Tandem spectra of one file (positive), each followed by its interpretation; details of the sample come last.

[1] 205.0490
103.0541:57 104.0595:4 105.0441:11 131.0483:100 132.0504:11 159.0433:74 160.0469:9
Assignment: Likely formula C11H8O4 ([M+H]+, ion C11H9O4+). (p = 0.98). tR 169 s.
Fragment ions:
103.0541: C8H7+
131.0483: C9H7O+ (loss of C2H2O3)
159.0433: C10H7O2+ (loss of CH2O2)
Ranked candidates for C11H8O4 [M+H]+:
0.35 2-(2-oxochromen-8-yl)acetic acid, O=C(O)Cc1cccc2ccc(=O)oc12
0.04 2-(1-oxoisochromen-3-yl)acetic acid, O=C(O)Cc1cc2ccccc2c(=O)o1
0.03 Spirodilactone, O=C1CCC2(O1)OC(=O)c1ccccc12
0.58 something else

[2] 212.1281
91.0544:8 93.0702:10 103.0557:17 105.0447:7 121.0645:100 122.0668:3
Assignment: Composition C11H18NO3+; not identified further. (p = 1.00). tR 27 s.
Fragment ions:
91.0544: C7H7+
93.0702: C7H9+
121.0645: C8H9O+ (loss of C3H9NO2)

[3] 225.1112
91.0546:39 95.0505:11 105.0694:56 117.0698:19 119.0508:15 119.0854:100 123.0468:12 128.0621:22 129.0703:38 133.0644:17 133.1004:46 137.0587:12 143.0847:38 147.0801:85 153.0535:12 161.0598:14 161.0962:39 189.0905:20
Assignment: Likely formula C12H16O4 ([M+H]+, ion C12H17O4+). (p = 0.75). tR 178 s.
Fragment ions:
91.0546: C7H7+
105.0694: C8H9+
117.0698: C9H9+
119.0854: C9H11+
128.0621: C10H8+•
129.0703: C10H9+ (loss of C2H8O4)
133.0644: C9H9O+ (loss of C3H8O3)
133.1004: C10H13+ (loss of C2H4O4)
137.0587: C8H9O2+ (loss of C4H8O2)
143.0847: C11H11+ (loss of CH6O4)
147.0801: C10H11O+ (loss of C2H6O3)
153.0535: C8H9O3+ (loss of C4H8O)
161.0598: C10H9O2+ (loss of C2H8O2)
161.0962: C11H13O+ (loss of CH2O2 + H2O)
189.0905: C12H13O2+ (loss of 2 H2O)

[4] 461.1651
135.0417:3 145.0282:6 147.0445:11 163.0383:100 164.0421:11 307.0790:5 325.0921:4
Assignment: Likely formula C20H28O12 ([M+H]+, ion C20H29O12+). Class: Fatty Acyls. (p = 0.99). tR 179 s.
Fragment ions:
145.0282: C9H5O2+
147.0445: C9H7O2+
163.0383: C9H7O3+
Ranked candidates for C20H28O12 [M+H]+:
0.11 CC(O)(CO)C(O)COC1OC(COC(=O)C=Cc2ccc(O)c(O)c2)C(O)C(O)C1O
0.04 CC(O)(COC1OC(COC(=O)C=Cc2ccc(O)c(O)c2)C(O)C(O)C1O)C(O)CO (in silico)
0.85 something else

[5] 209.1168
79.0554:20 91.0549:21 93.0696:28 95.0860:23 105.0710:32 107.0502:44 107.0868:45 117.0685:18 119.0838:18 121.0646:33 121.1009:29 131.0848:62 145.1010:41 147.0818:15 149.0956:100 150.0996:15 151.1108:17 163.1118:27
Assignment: Composition C12H17O3+; not identified further. (p = 1.00). tR 190 s.
Fragment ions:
91.0549: C7H7+
93.0696: C7H9+
95.0860: C7H11+
117.0685: C9H9+ (loss of C3H8O3)
121.0646: C8H9O+ (loss of C4H8O2)
121.1009: C9H13+ (loss of C3H4O3)
131.0848: C10H11+ (loss of C2H6O3)
145.1010: C11H13+ (loss of CH2O2 + H2O)
149.0956: C10H13O+ (loss of C2H4O2)
151.1108: C10H15O+ (loss of C2H2O2)
163.1118: C11H15O+ (loss of CH2O2)

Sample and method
Source given for the study: food metagenome
Instrument: maXis
Preparation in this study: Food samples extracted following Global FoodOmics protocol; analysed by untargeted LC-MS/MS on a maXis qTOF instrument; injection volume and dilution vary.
Sample metadata: material: Garden mint (chocolate); method: dilution 1x
Title: GFOP - subsets - Qemistree
Keywords: food, global foodomics
MassIVE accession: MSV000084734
